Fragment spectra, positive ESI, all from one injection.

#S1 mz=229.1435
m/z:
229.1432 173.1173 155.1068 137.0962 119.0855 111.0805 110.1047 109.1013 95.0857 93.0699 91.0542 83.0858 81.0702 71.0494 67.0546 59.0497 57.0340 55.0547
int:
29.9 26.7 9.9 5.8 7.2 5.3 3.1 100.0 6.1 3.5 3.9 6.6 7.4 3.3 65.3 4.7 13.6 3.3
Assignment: C12H21O4+; most likely C12H20O4 as [M+H]+. No structure assigned. tR 4.6 min.
Peaks:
  229.1432 precursor
  173.1173 C9H17O3+
  155.1068 C9H15O2+
  137.0962 C9H13O+
  119.0855 C9H11+
  111.0805 C7H11O+
  109.1013 C8H13+
  95.0857 C7H11+
  83.0858 C6H11+
  81.0702 C6H9+
  67.0546 C5H7+
  59.0497 C3H7O+
  57.0340 C3H5O+

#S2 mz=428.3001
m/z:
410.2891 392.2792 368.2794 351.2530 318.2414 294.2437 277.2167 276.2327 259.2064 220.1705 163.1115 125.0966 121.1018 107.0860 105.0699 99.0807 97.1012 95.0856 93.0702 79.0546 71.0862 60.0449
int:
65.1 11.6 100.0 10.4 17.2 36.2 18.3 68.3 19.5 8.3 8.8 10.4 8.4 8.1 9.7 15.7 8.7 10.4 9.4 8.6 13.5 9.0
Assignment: Composition C23H42NO6+; not identified further. tR 4.9 min.
Peaks:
  410.2891 C23H40NO5+
  392.2792 C23H38NO4+
  368.2794 C21H38NO4+
  351.2530 C21H35O4+
  294.2437 C18H32NO2+
  277.2167 C18H29O2+
  276.2327 C18H30NO+
  220.1705 C14H22NO+
  163.1115 C11H15O+
  125.0966 C8H13O+
  121.1018 C9H13+
  107.0860 C8H11+
  105.0699 C8H9+
  99.0807 C6H11O+
  97.1012 C7H13+
  95.0856 C7H11+
  93.0702 C7H9+
  79.0546 C6H7+
  71.0862 C5H11+
  60.0449 C2H6NO+

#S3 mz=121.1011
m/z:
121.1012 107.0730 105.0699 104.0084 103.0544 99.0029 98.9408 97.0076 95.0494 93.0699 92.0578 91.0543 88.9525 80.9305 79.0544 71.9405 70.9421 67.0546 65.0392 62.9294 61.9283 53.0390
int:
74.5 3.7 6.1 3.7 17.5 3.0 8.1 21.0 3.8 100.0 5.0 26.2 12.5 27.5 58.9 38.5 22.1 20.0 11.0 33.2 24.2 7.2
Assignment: Composition C9H13+; not identified further. tR 4.9 min.
Peaks:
  121.1012 precursor
  105.0699 C8H9+
  93.0699 C7H9+
  91.0543 C7H7+
  79.0544 C6H7+
  67.0546 C5H7+
  65.0392 C5H5+
  53.0390 C4H5+

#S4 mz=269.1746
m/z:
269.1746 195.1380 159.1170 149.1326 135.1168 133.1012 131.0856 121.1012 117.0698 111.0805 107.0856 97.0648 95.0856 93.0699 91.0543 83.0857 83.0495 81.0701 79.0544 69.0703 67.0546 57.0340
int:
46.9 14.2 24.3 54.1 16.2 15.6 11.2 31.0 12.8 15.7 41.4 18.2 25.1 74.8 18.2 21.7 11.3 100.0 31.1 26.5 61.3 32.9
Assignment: Composition C15H25O4+; not identified further. tR 5.1 min.
Peaks:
  269.1746 precursor
  195.1380 C12H19O2+
  159.1170 C12H15+
  149.1326 C11H17+
  135.1168 C10H15+
  133.1012 C10H13+
  131.0856 C10H11+
  121.1012 C9H13+
  117.0698 C9H9+
  111.0805 C7H11O+
  107.0856 C8H11+
  97.0648 C6H9O+
  95.0856 C7H11+
  93.0699 C7H9+
  91.0543 C7H7+
  83.0857 C6H11+
  83.0495 C5H7O+
  81.0701 C6H9+
  79.0544 C6H7+
  69.0703 C5H9+
  67.0546 C5H7+
  57.0340 C3H5O+

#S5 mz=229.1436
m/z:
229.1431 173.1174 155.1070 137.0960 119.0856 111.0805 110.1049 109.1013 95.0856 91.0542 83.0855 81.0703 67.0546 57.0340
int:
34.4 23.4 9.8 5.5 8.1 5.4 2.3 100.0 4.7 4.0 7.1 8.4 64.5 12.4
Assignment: Composition C12H21O4+; not identified further. tR 5.1 min.
Peaks:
  229.1431 precursor
  173.1174 C9H17O3+
  155.1070 C9H15O2+
  137.0960 C9H13O+
  119.0856 C9H11+
  111.0805 C7H11O+
  109.1013 C8H13+
  95.0856 C7H11+
  91.0542 C7H7+
  83.0855 C6H11+
  81.0703 C6H9+
  67.0546 C5H7+
  57.0340 C3H5O+

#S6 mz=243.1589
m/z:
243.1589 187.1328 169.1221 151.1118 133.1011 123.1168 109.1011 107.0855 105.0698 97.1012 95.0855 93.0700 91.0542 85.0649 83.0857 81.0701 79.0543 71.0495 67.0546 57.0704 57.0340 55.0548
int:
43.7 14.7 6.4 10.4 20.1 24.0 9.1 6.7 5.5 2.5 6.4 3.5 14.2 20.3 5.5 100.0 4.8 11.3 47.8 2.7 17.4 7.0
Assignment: Composition C13H23O4+; not identified further. tR 5.4 min.
Peaks:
  243.1589 precursor
  187.1328 C10H19O3+
  169.1221 C10H17O2+
  151.1118 C10H15O+
  133.1011 C10H13+
  123.1168 C9H15+
  109.1011 C8H13+
  107.0855 C8H11+
  105.0698 C8H9+
  95.0855 C7H11+
  91.0542 C7H7+
  85.0649 C5H9O+
  83.0857 C6H11+
  81.0701 C6H9+
  79.0543 C6H7+
  71.0495 C4H7O+
  67.0546 C5H7+
  57.0340 C3H5O+
  55.0548 C4H7+

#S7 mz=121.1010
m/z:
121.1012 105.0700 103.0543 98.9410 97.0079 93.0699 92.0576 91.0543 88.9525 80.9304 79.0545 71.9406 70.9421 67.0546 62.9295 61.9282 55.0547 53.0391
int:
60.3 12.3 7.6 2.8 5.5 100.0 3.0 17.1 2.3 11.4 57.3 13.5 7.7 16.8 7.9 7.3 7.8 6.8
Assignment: Composition C9H13+; not identified further. tR 5.4 min.
Peaks:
  121.1012 precursor
  105.0700 C8H9+
  93.0699 C7H9+
  91.0543 C7H7+
  79.0545 C6H7+
  67.0546 C5H7+
  55.0547 C4H7+
  53.0391 C4H5+

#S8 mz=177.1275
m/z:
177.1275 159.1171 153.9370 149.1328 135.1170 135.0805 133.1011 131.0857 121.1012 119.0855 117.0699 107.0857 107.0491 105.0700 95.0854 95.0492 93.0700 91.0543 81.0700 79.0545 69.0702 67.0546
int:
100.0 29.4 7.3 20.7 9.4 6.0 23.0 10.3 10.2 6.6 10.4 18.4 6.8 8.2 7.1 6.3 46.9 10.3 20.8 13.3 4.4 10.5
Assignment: Composition C12H17O+; not identified further. tR 5.6 min.
Peaks:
  177.1275 precursor
  159.1171 C12H15+
  149.1328 C11H17+
  135.1170 C10H15+
  135.0805 C9H11O+
  133.1011 C10H13+
  131.0857 C10H11+
  121.1012 C9H13+
  119.0855 C9H11+
  117.0699 C9H9+
  107.0857 C8H11+
  107.0491 C7H7O+
  105.0700 C8H9+
  95.0854 C7H11+
  95.0492 C6H7O+
  93.0700 C7H9+
  91.0543 C7H7+
  81.0700 C6H9+
  79.0545 C6H7+
  69.0702 C5H9+
  67.0546 C5H7+

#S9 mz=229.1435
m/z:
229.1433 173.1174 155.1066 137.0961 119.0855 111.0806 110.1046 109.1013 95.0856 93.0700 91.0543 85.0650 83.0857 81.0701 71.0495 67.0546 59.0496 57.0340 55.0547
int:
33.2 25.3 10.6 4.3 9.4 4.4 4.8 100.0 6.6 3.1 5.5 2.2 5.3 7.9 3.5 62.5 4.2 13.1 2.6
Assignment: C12H21O4+; most likely C12H20O4 as [M+H]+. No structure assigned. tR 5.6 min.
Peaks:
  229.1433 precursor
  173.1174 C9H17O3+
  155.1066 C9H15O2+
  137.0961 C9H13O+
  119.0855 C9H11+
  111.0806 C7H11O+
  109.1013 C8H13+
  95.0856 C7H11+
  91.0543 C7H7+
  83.0857 C6H11+
  81.0701 C6H9+
  67.0546 C5H7+
  59.0496 C3H7O+
  57.0340 C3H5O+

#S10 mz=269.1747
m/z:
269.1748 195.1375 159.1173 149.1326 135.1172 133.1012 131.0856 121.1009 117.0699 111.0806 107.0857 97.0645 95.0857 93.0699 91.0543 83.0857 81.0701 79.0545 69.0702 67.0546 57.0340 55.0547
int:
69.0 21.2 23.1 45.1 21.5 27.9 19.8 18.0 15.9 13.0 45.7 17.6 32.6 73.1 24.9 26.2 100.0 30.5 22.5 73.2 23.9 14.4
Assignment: Composition C15H25O4+; not identified further. tR 5.7 min.
Peaks:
  269.1748 precursor
  195.1375 C12H19O2+
  159.1173 C12H15+
  149.1326 C11H17+
  135.1172 C10H15+
  133.1012 C10H13+
  131.0856 C10H11+
  121.1009 C9H13+
  117.0699 C9H9+
  111.0806 C7H11O+
  107.0857 C8H11+
  97.0645 C6H9O+
  95.0857 C7H11+
  93.0699 C7H9+
  91.0543 C7H7+
  83.0857 C6H11+
  81.0701 C6H9+
  79.0545 C6H7+
  69.0702 C5H9+
  67.0546 C5H7+
  57.0340 C3H5O+
  55.0547 C4H7+

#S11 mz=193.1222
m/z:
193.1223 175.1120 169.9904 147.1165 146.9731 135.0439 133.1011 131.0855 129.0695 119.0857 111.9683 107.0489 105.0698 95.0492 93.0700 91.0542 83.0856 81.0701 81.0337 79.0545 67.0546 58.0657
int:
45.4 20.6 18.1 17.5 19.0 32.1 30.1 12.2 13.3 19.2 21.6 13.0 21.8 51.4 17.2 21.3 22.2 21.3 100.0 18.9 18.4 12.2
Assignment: Composition C12H17O2+; not identified further. tR 5.8 min.
Peaks:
  193.1223 precursor
  175.1120 C12H15O+
  147.1165 C11H15+
  135.0439 C8H7O2+
  133.1011 C10H13+
  131.0855 C10H11+
  129.0695 C10H9+
  119.0857 C9H11+
  107.0489 C7H7O+
  105.0698 C8H9+
  95.0492 C6H7O+
  93.0700 C7H9+
  91.0542 C7H7+
  83.0856 C6H11+
  81.0701 C6H9+
  81.0337 C5H5O+
  79.0545 C6H7+
  67.0546 C5H7+

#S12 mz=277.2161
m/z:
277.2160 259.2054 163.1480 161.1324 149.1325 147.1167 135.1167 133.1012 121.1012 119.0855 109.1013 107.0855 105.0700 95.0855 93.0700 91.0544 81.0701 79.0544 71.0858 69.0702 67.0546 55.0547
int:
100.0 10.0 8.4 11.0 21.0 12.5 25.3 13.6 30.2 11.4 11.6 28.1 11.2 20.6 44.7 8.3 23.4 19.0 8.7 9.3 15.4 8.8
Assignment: Composition C18H29O2+; not identified further. tR 5.9 min.
Peaks:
  277.2160 precursor
  259.2054 C18H27O+
  163.1480 C12H19+
  161.1324 C12H17+
  149.1325 C11H17+
  147.1167 C11H15+
  135.1167 C10H15+
  133.1012 C10H13+
  121.1012 C9H13+
  119.0855 C9H11+
  109.1013 C8H13+
  107.0855 C8H11+
  105.0700 C8H9+
  95.0855 C7H11+
  93.0700 C7H9+
  91.0544 C7H7+
  81.0701 C6H9+
  79.0544 C6H7+
  71.0858 C5H11+
  69.0702 C5H9+
  67.0546 C5H7+
  55.0547 C4H7+

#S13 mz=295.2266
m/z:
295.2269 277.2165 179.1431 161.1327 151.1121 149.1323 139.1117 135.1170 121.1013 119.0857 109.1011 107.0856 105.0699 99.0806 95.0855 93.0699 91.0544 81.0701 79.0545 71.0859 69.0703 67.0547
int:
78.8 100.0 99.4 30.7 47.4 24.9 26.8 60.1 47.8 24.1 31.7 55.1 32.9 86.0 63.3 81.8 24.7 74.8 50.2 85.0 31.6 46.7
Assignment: Composition C18H31O3+; not identified further. Likely class: Fatty Acyls. tR 6.0 min.
Peaks:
  295.2269 precursor
  277.2165 C18H29O2+
  179.1431 C12H19O+
  161.1327 C12H17+
  151.1121 C10H15O+
  149.1323 C11H17+
  139.1117 C9H15O+
  135.1170 C10H15+
  121.1013 C9H13+
  119.0857 C9H11+
  109.1011 C8H13+
  107.0856 C8H11+
  105.0699 C8H9+
  99.0806 C6H11O+
  95.0855 C7H11+
  93.0699 C7H9+
  91.0544 C7H7+
  81.0701 C6H9+
  79.0545 C6H7+
  71.0859 C5H11+
  69.0703 C5H9+
  67.0547 C5H7+

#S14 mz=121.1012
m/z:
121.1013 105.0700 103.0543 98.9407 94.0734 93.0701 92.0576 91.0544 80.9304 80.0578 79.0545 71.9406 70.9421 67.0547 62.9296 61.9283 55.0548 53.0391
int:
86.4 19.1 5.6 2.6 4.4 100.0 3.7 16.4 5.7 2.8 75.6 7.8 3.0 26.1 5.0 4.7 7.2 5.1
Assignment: Composition C9H13+; not identified further. tR 6.0 min.
Peaks:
  121.1013 precursor
  105.0700 C8H9+
  93.0701 C7H9+
  91.0544 C7H7+
  79.0545 C6H7+
  67.0547 C5H7+
  55.0548 C4H7+
  53.0391 C4H5+
Chance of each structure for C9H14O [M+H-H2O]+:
  cyclonona-2,6-dien-1-ol, OC1C=CCCC=CCC1 (0.06)
  nona-3,5,7-trien-2-ol, CC=CC=CC=CC(C)O (0.03)
  not listed (0.91)

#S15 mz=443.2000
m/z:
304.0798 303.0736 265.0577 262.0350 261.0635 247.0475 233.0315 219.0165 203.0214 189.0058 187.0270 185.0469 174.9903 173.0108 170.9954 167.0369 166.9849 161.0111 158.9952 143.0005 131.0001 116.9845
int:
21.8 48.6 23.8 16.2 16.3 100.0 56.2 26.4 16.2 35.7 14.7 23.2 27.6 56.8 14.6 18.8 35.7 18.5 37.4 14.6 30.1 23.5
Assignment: Unknown. tR 6.0 min.

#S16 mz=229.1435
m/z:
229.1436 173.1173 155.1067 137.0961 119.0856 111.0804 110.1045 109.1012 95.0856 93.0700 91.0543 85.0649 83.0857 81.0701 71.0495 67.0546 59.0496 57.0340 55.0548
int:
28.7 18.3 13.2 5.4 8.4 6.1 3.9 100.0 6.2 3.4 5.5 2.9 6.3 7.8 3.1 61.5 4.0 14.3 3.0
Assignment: C12H21O4+; most likely C12H20O4 as [M+H]+. No structure assigned. tR 6.1 min.
Peaks:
  229.1436 precursor
  173.1173 C9H17O3+
  155.1067 C9H15O2+
  137.0961 C9H13O+
  119.0856 C9H11+
  111.0804 C7H11O+
  109.1012 C8H13+
  95.0856 C7H11+
  91.0543 C7H7+
  83.0857 C6H11+
  81.0701 C6H9+
  67.0546 C5H7+
  59.0496 C3H7O+
  57.0340 C3H5O+

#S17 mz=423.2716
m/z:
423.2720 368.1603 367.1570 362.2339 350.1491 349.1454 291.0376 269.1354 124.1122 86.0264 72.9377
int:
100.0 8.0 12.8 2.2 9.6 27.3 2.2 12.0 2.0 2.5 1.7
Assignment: Unknown. tR 6.2 min.

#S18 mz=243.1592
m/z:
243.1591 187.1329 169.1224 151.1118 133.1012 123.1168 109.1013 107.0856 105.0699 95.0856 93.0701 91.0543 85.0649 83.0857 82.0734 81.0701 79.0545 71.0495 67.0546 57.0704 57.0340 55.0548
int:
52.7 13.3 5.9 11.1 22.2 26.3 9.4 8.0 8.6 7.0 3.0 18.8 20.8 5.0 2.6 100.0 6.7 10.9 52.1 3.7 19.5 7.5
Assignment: Composition C13H23O4+; not identified further. tR 6.3 min.
Peaks:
  243.1591 precursor
  187.1329 C10H19O3+
  169.1224 C10H17O2+
  151.1118 C10H15O+
  133.1012 C10H13+
  123.1168 C9H15+
  109.1013 C8H13+
  107.0856 C8H11+
  105.0699 C8H9+
  95.0856 C7H11+
  91.0543 C7H7+
  85.0649 C5H9O+
  83.0857 C6H11+
  81.0701 C6H9+
  79.0545 C6H7+
  71.0495 C4H7O+
  67.0546 C5H7+
  57.0340 C3H5O+
  55.0548 C4H7+
Chance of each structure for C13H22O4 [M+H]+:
  O=C(CCCCCCCC1CO1)OCC1CO1 (in silico) (0.08)
  not listed (0.92)

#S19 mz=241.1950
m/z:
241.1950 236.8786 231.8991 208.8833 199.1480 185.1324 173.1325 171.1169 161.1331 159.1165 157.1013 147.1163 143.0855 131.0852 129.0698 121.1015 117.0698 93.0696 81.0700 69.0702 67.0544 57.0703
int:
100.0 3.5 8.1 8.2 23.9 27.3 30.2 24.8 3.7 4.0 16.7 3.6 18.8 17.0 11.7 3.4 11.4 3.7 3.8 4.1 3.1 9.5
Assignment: Composition C18H25+; not identified further. tR 6.4 min.
Peaks:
  241.1950 precursor
  199.1480 C15H19+
  185.1324 C14H17+
  173.1325 C13H17+
  171.1169 C13H15+
  161.1331 C12H17+
  159.1165 C12H15+
  157.1013 C12H13+
  147.1163 C11H15+
  143.0855 C11H11+
  131.0852 C10H11+
  129.0698 C10H9+
  121.1015 C9H13+
  117.0698 C9H9+
  93.0696 C7H9+
  81.0700 C6H9+
  69.0702 C5H9+
  67.0544 C5H7+
  57.0703 C4H9+

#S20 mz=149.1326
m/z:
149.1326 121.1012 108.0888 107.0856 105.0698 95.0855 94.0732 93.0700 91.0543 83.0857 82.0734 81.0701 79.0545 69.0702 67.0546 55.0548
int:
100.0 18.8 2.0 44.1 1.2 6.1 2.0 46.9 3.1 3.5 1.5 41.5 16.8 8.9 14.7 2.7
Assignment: Composition C11H17+; not identified further. tR 6.5 min.
Peaks:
  149.1326 precursor
  121.1012 C9H13+
  107.0856 C8H11+
  95.0855 C7H11+
  93.0700 C7H9+
  91.0543 C7H7+
  83.0857 C6H11+
  81.0701 C6H9+
  79.0545 C6H7+
  69.0702 C5H9+
  67.0546 C5H7+
  55.0548 C4H7+

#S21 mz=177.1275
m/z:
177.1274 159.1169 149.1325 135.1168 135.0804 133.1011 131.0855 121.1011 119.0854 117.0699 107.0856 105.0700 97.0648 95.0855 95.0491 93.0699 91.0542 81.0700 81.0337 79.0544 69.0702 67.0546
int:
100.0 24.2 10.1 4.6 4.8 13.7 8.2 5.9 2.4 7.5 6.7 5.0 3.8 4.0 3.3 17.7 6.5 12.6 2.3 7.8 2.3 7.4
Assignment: Composition C12H17O+; not identified further. tR 6.5 min.
Peaks:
  177.1274 precursor
  159.1169 C12H15+
  149.1325 C11H17+
  135.1168 C10H15+
  135.0804 C9H11O+
  133.1011 C10H13+
  131.0855 C10H11+
  121.1011 C9H13+
  119.0854 C9H11+
  117.0699 C9H9+
  107.0856 C8H11+
  105.0700 C8H9+
  97.0648 C6H9O+
  95.0855 C7H11+
  95.0491 C6H7O+
  93.0699 C7H9+
  91.0542 C7H7+
  81.0700 C6H9+
  81.0337 C5H5O+
  79.0544 C6H7+
  69.0702 C5H9+
  67.0546 C5H7+

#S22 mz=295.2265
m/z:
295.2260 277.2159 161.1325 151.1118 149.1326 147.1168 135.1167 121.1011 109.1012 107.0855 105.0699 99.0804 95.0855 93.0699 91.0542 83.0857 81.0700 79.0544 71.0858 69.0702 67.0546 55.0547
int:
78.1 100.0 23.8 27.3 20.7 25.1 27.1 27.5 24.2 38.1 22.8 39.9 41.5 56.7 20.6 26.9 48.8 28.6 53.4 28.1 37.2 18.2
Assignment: Composition C18H31O3+; not identified further. Likely class: Fatty Acyls. tR 6.5 min.
Peaks:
  295.2260 precursor
  277.2159 C18H29O2+
  161.1325 C12H17+
  151.1118 C10H15O+
  149.1326 C11H17+
  147.1168 C11H15+
  135.1167 C10H15+
  121.1011 C9H13+
  109.1012 C8H13+
  107.0855 C8H11+
  105.0699 C8H9+
  99.0804 C6H11O+
  95.0855 C7H11+
  93.0699 C7H9+
  91.0542 C7H7+
  83.0857 C6H11+
  81.0700 C6H9+
  79.0544 C6H7+
  71.0858 C5H11+
  69.0702 C5H9+
  67.0546 C5H7+
  55.0547 C4H7+

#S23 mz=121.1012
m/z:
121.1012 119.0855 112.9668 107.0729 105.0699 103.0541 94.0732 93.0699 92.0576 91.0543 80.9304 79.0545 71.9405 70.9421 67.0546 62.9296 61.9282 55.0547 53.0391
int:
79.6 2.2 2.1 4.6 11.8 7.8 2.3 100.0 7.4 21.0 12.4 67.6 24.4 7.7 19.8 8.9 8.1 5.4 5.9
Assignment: Composition C9H13+; not identified further. tR 6.5 min.
Peaks:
  121.1012 precursor
  105.0699 C8H9+
  93.0699 C7H9+
  91.0543 C7H7+
  79.0545 C6H7+
  67.0546 C5H7+
  55.0547 C4H7+
  53.0391 C4H5+
Chance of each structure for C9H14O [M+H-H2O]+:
  cyclonona-2,6-dien-1-ol, OC1C=CCCC=CCC1 (0.06)
  nona-3,5,7-trien-2-ol, CC=CC=CC=CC(C)O (0.03)
  not listed (0.91)

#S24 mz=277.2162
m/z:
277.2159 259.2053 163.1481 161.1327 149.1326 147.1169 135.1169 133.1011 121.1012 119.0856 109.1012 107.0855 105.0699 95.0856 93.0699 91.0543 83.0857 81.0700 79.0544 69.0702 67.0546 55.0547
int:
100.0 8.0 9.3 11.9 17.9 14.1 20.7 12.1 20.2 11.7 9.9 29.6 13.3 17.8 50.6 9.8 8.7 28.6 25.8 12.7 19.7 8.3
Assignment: Composition C18H29O2+; not identified further. tR 6.7 min.
Peaks:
  277.2159 precursor
  259.2053 C18H27O+
  163.1481 C12H19+
  161.1327 C12H17+
  149.1326 C11H17+
  147.1169 C11H15+
  135.1169 C10H15+
  133.1011 C10H13+
  121.1012 C9H13+
  119.0856 C9H11+
  109.1012 C8H13+
  107.0855 C8H11+
  105.0699 C8H9+
  95.0856 C7H11+
  93.0699 C7H9+
  91.0543 C7H7+
  83.0857 C6H11+
  81.0700 C6H9+
  79.0544 C6H7+
  69.0702 C5H9+
  67.0546 C5H7+
  55.0547 C4H7+

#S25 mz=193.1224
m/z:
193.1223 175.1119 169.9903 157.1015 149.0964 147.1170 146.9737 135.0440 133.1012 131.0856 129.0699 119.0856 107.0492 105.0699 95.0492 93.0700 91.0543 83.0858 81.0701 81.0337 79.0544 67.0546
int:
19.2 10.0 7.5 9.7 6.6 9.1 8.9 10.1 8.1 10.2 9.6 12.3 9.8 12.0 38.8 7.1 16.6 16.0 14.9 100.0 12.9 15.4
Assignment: Composition C12H17O2+; not identified further. tR 6.7 min.
Peaks:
  193.1223 precursor
  175.1119 C12H15O+
  157.1015 C12H13+
  149.0964 C10H13O+
  147.1170 C11H15+
  135.0440 C8H7O2+
  133.1012 C10H13+
  131.0856 C10H11+
  129.0699 C10H9+
  119.0856 C9H11+
  107.0492 C7H7O+
  105.0699 C8H9+
  95.0492 C6H7O+
  93.0700 C7H9+
  91.0543 C7H7+
  83.0858 C6H11+
  81.0701 C6H9+
  81.0337 C5H5O+
  79.0544 C6H7+
  67.0546 C5H7+

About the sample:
Organism or sample type: Mus musculus
Instrument: Q Exactive
Extract: methanol-water (1:1)
Method: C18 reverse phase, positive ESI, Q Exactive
Material: ovary
Sex: female
Data set: ABX 3D Mouse Plates 17-21
MassIVE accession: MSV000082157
